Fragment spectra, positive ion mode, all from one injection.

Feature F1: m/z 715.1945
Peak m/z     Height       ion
116.8674     0.125
121.0280     0.846
146.1287     0.117        C6H16N3O+
149.0759     0.152
151.8282     0.103
178.0395     0.115
265.7397     0.131
416.1543     0.124
432.8756     0.135
457.1204     0.135
697.1833     1.000        C26H29F3N10O8P+ loss of H2O
Interpretation: Best formula C26H30F3N10O9P as [M+H]+; not identified further. RT 15.5 min. CE 25.

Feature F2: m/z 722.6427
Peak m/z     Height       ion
109.1008     0.275        C8H13+
123.1168     0.297        C9H15+
135.0799     0.343        C9H11O+
137.1316     0.254        C10H17+
149.1316     0.331        C11H17+
151.0752     0.190        C9H11O2+
153.0906     1.000        C9H13O2+
163.1475     0.285        C12H19+
187.1114     0.238        C13H15O+
191.1064     0.303        C12H15O2+
191.1790     0.482        C14H23+
205.1214     0.429        C13H17O2+
205.1946     0.373        C15H25+
219.1384     0.459
293.2828     0.662        C20H37O+
445.3672     0.367
485.3974     0.869        C32H53O3+
705.6153     0.958        C48H81O3+ loss of NH3
Interpretation: Likely formula C48H80O3 ([M+NH4]+, ion C48H84NO3+). (p = 0.95). RT 27.1 min. CE 25.

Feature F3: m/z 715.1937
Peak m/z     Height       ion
121.0282     1.000
125.1553     0.123
194.9586     0.133
317.0234     0.130
452.2881     0.119        C27H38N3O3+
456.5187     0.145
489.8303     0.115
557.9523     0.126
568.2669     0.132        C30H37FN4O6+•
697.1817     0.985        C31H36Cl2FN4O9+ loss of H2O
Interpretation: Formula C31H37Cl2FN4O10 ([M+H]+), rings plus double bonds: 14. No structure assigned. RT 13.1 min. CE 25.

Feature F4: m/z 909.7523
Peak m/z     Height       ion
263.2354     0.040        C18H31O+
265.2510     0.051        C18H33O+
291.2307     1.000        C19H31O2+
347.2566     0.271        C22H35O3+
601.5164     0.716        C39H69O4+
625.4801     0.047        C40H65O5+
627.4955     0.459        C40H67O5+
629.5104     0.446        C40H69O5+
909.7505     0.453        C58H101O7+ (precursor)
Interpretation: Likely formula C58H100O7 ([M+H]+, ion C58H101O7+). (p = 0.94). RT 26.8 min. CE 25.
Candidates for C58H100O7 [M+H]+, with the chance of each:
17% CCCCCC=CCC=CCCCCCCCC(=O)OC(COC(=O)CCCCCCCC=CCCCCCCCC)COC(=O)CCCCCCCCc1oc(CCCCC)cc1C (in silico)
83% other

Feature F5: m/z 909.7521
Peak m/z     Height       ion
109.1005     0.042        C8H13+
291.2311     1.000        C19H31O2+
329.2468     0.041        C22H33O2+
347.2567     0.278        C22H35O3+
601.5173     0.678        C39H69O4+
625.4810     0.121        C40H65O5+
627.4962     0.342        C40H67O5+
629.5109     0.358        C40H69O5+
631.5276     0.105        C40H71O5+
909.7521     0.371        C58H101O7+ (precursor)
Interpretation: Likely formula C58H100O7 ([M+H]+, ion C58H101O7+). Class: Glycerolipids. (p = 0.94). RT 26.8 min. CE 25.
Candidates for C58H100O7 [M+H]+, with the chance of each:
17% CCCCCC=CCC=CCCCCCCCC(=O)OC(COC(=O)CCCCCCCC=CCCCCCCCC)COC(=O)CCCCCCCCc1oc(CCCCC)cc1C (in silico)
83% other

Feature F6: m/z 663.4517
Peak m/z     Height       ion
439.2021     0.176        C26H32O4P+
495.2649     1.000        C30H40O4P+ loss of C12H24
551.3273     0.882        C34H48O4P+ loss of C8H16
567.3235     0.049
607.3893     0.943        C38H56O4P+ loss of C4H8
663.4517     0.922        C42H64O4P+ (precursor)
Interpretation: Putatively Tris(2,4-di-tert-butylphenyl)phosphate (C42H63O4P, [M+H]+): CC(C)(C)c1ccc(OP(=O)(Oc2ccc(C(C)(C)C)cc2C(C)(C)C)Oc2ccc(C(C)(C)C)cc2C(C)(C)C)c(C(C)(C)C)c1. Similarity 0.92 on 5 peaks. RT 20.0 min. CE 25.

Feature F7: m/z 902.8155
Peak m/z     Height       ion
601.5158     0.581        C39H69O4+
603.5319     1.000        C39H71O4+
605.5479     0.534        C39H73O4+
Interpretation: Lipid: TG 54:3 (C57H104O6, [M+NH4]+). RT 28.0 min. CE 25.

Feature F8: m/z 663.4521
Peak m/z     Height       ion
439.2026     0.169
495.2650     1.000        C30H40O4P+ loss of C12H24
551.3275     0.865        C34H48O4P+ loss of C8H16
607.3897     0.884        C38H56O4P+ loss of C4H8
663.4519     0.943        C42H64O4P+ (precursor)
Interpretation: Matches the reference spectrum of Tris(2,4-di-tert-butylphenyl)phosphate. Formula C42H63O4P, ion [M+H]+, structure CC(C)(C)c1ccc(OP(=O)(Oc2ccc(C(C)(C)C)cc2C(C)(C)C)Oc2ccc(C(C)(C)C)cc2C(C)(C)C)c(C(C)(C)C)c1. (Organic acids and derivatives > Organic phosphoric acids and derivatives). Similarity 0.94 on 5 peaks. RT 19.7 min. CE 25.

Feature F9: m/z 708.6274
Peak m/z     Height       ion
109.1007     0.046        C8H13+
123.1163     0.044        C9H15+
137.1322     0.066        C10H17+
149.0957     1.000        C10H13O+
149.1322     0.047        C11H17+
151.1111     0.063        C10H15O+
163.1475     0.044        C12H19+
167.1063     0.155        C10H15O2+
191.1791     0.106        C14H23+
205.1945     0.062        C15H25+
209.1532     0.066        C13H21O2+
265.2520     0.090        C18H33O+
431.3515     0.374
471.3821     0.284        C31H51O3+
691.6005     0.224        C47H79O3+ loss of NH3
706.5835     0.134
Interpretation: Likely formula C47H78O3 ([M+NH4]+, ion C47H82NO3+). (p = 0.81). RT 26.7 min. CE 25.
Candidates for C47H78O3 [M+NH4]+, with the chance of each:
20% CCCCCCCCCCCCCCCCCC(=O)Oc1c(C)c(C)c2c(c1C)CCC(C)(CCC=C(C)CCC=C(C)CCC=C(C)C)O2 (in silico)
80% other

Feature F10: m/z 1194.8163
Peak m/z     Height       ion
219.1734     0.152        C15H23O+ (*Cc1cc(C(C)(C)C)c(O)c(C(C)(C)C)c1)
259.1680     0.065        C17H23O2+
415.1730     0.053        C23H27O7+
563.2253     0.936
619.2878     0.656
675.3499     0.793        C40H51O9+
711.2758     0.070
729.2875     0.813        C41H45O12+
731.4117     1.000        C44H59O9+
785.3494     0.608        C45H53O12+
787.4742     0.339        C48H67O9+
823.3989     0.047
841.4128     0.425        C49H61O12+
843.5370     0.307        C52H75O9+
897.4756     0.193        C53H69O12+
899.5994     0.326        C56H83O9+
953.5372     0.051        C57H77O12+
1194.8146    0.262        C73H112NO12+ (precursor)
Interpretation: C73H108O12, seen as [M+NH4]+; assigned to Antioxidant 1010, CC(C)(C)c1cc(CCC(=O)OCC(COC(=O)CCc2cc(C(C)(C)C)c(O)c(C(C)(C)C)c2)(COC(=O)CCc2cc(C(C)(C)C)c(O)c(C(C)(C)C)c2)COC(=O)CCc2cc(C(C)(C)C)c(O)c(C(C)(C)C)c2)cc(C(C)(C)C)c1O. (p = 0.94). RT 18.7 min. CE 25.

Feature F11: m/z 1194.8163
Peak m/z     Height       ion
202.0079     0.067
219.1726     0.122        C15H23O+ (*Cc1cc(C(C)(C)C)c(O)c(C(C)(C)C)c1)
259.1664     0.101
471.2329     0.073
563.2250     0.974
619.2874     0.612
675.3493     0.744        C40H51O9+
729.2870     0.881        C41H45O12+
731.4104     1.000        C44H59O9+
785.3519     0.487
787.4730     0.243        C48H67O9+
841.4149     0.311
843.5364     0.256        C52H75O9+
897.4821     0.129
899.5950     0.246
979.0205     0.063
1129.8882    0.103
1194.8086    0.182        C73H112NO12+ (precursor)
Interpretation: C73H108O12, seen as [M+NH4]+; assigned to Antioxidant 1010, CC(C)(C)c1cc(CCC(=O)OCC(COC(=O)CCc2cc(C(C)(C)C)c(O)c(C(C)(C)C)c2)(COC(=O)CCc2cc(C(C)(C)C)c(O)c(C(C)(C)C)c2)COC(=O)CCc2cc(C(C)(C)C)c(O)c(C(C)(C)C)c2)cc(C(C)(C)C)c1O. (p = 0.93). RT 18.9 min. CE 25.

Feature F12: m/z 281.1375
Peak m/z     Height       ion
107.0849     0.086        C8H11+ loss of C7H10O5
119.0854     0.053        C9H11+ loss of C6H10O5
129.0545     0.045        C6H9O3+ loss of C9H12O2
135.0799     0.532        C9H11O+ loss of C6H10O4
147.0646     0.072        C6H11O4+ loss of C9H10O
151.0475     0.033
184.0507     0.037
253.9570     0.030
265.7431     0.038
281.1380     1.000        C15H21O5+ (precursor)
Interpretation: The ion is C15H21O5+. (p = 0.99). RT 2.9 min. CE 25.
Candidates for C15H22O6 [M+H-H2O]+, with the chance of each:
10% Cc1ccc(C2OC(CO)C(O)C(C(O)CO)O2)cc1C
5% Cc1ccc(C2OCC(O)C(C(O)C(O)CO)O2)cc1C
85% other

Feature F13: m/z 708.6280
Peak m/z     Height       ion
123.1164     0.044        C9H15+
137.1320     0.071        C10H17+
149.0957     1.000        C10H13O+
149.1321     0.050        C11H17+
151.1112     0.078        C10H15O+
163.1478     0.042        C12H19+
165.0906     0.040        C10H13O2+
167.1062     0.197        C10H15O2+
191.1791     0.105        C14H23+
205.1946     0.060        C15H25+
209.1532     0.059        C13H21O2+
265.2522     0.089        C18H33O+
431.3513     0.343
471.3821     0.292        C31H51O3+
691.6001     0.187        C47H79O3+ loss of NH3
706.5847     0.074
Interpretation: Likely formula C47H78O3 ([M+NH4]+, ion C47H82NO3+). (p = 0.80). RT 26.6 min. CE 25.
Candidates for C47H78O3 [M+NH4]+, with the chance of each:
20% CCCCCCCCCCCCCCCCCC(=O)Oc1c(C)c(C)c2c(c1C)CCC(C)(CCC=C(C)CCC=C(C)CCC=C(C)C)O2 (in silico)
80% other

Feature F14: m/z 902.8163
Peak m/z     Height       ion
188.0365     0.073
220.9788     0.065
240.0520     0.068
262.7622     0.080
382.4633     0.095
403.2856     0.073
413.0284     0.073
601.5164     0.707        C39H69O4+
603.5305     1.000        C39H71O4+
605.5485     0.502        C39H73O4+
641.2904     0.079
752.2886     0.078
Interpretation: triacylglycerol; TG 54:3; C57H104O6; [M+NH4]+. RT 28.1 min. CE 25.

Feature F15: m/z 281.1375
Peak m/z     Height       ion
107.0852     0.119        C8H11+ loss of C7H10O5
129.0535     0.084        C6H9O3+ loss of C9H12O2
135.0800     0.630        C9H11O+ loss of C6H10O4
147.0651     0.112        C6H11O4+ loss of C9H10O
232.0193     0.047
275.8732     0.045
281.1377     1.000        C15H21O5+ (precursor)
Interpretation: The ion is C15H21O5+. (p = 0.99). RT 2.8 min. CE 25.
Candidates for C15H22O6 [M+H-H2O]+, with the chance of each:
10% Cc1ccc(C2OC(CO)C(O)C(C(O)CO)O2)cc1C
5% Cc1ccc(C2OCC(O)C(C(O)C(O)CO)O2)cc1C
85% other

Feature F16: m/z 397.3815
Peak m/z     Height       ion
109.1005     0.039        C8H13+
123.1152     0.033        C9H15+
135.1163     0.046        C10H15+
147.1165     0.086        C11H15+
149.1332     0.027
161.1322     0.081        C12H17+
213.9786     0.022
215.1785     0.028        C16H23+ loss of C13H26
243.2118     0.033
271.2332     0.022
397.3822     1.000        C29H49+ (precursor)
Interpretation: The ion is C29H49+. Class: Steroids and steroid derivatives. (p = 0.98). RT 14.5 min. CE 25.

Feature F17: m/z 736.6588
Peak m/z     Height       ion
135.1171     0.042        C10H15+
137.1320     0.056        C10H17+
149.0956     1.000        C10H13O+
149.1322     0.047        C11H17+
151.1108     0.052        C10H15O+
167.1062     0.142        C10H15O2+
191.1790     0.091        C14H23+
205.1947     0.063        C15H25+
209.1526     0.042        C13H21O2+
293.2839     0.110
459.3816     0.274        C30H51O3+
499.4135     0.292        C33H55O3+
719.6298     0.188        C49H83O3+ loss of NH3
Interpretation: C49H86NO3+ fits the precursor and fragments; [M+NH4]+ of C49H82O3. Structure not assigned. RT 27.4 min. CE 25.

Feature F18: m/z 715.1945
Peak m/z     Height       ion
121.0278     0.930        C7H5O2+
137.0775     0.153
146.8133     0.142
444.3660     0.183
652.2354     0.165
697.1833     1.000        C30H32FN8O7P2+ loss of H2O
713.5605     0.161
Interpretation: Formula only (level 4): C30H33FN8O8P2, [M+H]+. RT 18.3 min. CE 25.

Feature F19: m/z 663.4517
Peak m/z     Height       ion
439.2024     0.193        C26H32O4P+
495.2645     1.000        C30H40O4P+ loss of C12H24
551.3269     0.924        C34H48O4P+ loss of C8H16
607.3892     0.932        C38H56O4P+ loss of C4H8
663.4512     0.979        C42H64O4P+ (precursor)
Interpretation: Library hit: Tris(2,4-di-tert-butylphenyl)phosphate; C42H63O4P; [M+H]+; CC(C)(C)c1ccc(OP(=O)(Oc2ccc(C(C)(C)C)cc2C(C)(C)C)Oc2ccc(C(C)(C)C)cc2C(C)(C)C)c(C(C)(C)C)c1. Class: Organic acids and derivatives > Organic phosphoric acids and derivatives. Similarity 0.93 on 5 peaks. RT 20.1 min. CE 25.

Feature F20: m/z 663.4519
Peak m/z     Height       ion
439.2026     0.161
495.2648     0.951        C30H40O4P+ loss of C12H24
551.3273     0.839        C34H48O4P+ loss of C8H16
607.3894     0.921        C38H56O4P+ loss of C4H8
663.4515     1.000        C42H64O4P+ (precursor)
Interpretation: [M+H]+ of Tris(2,4-di-tert-butylphenyl)phosphate (C42H63O4P); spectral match. CC(C)(C)c1ccc(OP(=O)(Oc2ccc(C(C)(C)C)cc2C(C)(C)C)Oc2ccc(C(C)(C)C)cc2C(C)(C)C)c(C(C)(C)C)c1. Compound class: Organic acids and derivatives / Organic phosphoric acids and derivatives. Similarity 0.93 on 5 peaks. RT 20.1 min. CE 25.

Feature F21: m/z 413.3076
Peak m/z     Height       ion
115.0206     0.244        C5H7OS+
143.0156     1.000        C6H7O2S+
161.0261     0.204        C6H9O3S+
203.0723     0.448        C9H15O3S+
253.2864     0.076
340.8105     0.089
413.3108     0.164        C24H45O3S+ (precursor)
Interpretation: Ion formula probably C24H45O3S+. Possibly formed in the source. (p = 0.71). RT 29.7 min. CE 25.

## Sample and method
Species: Hevea guianensis
Instrument: Thermo LTQ XL
Material: latex
Method: positive mode, reversed phase C18
This injection: chromatography: Reversed phase; CERI L-column3 C18 Metal-Free column (100 x 2mm, 2µm)
Data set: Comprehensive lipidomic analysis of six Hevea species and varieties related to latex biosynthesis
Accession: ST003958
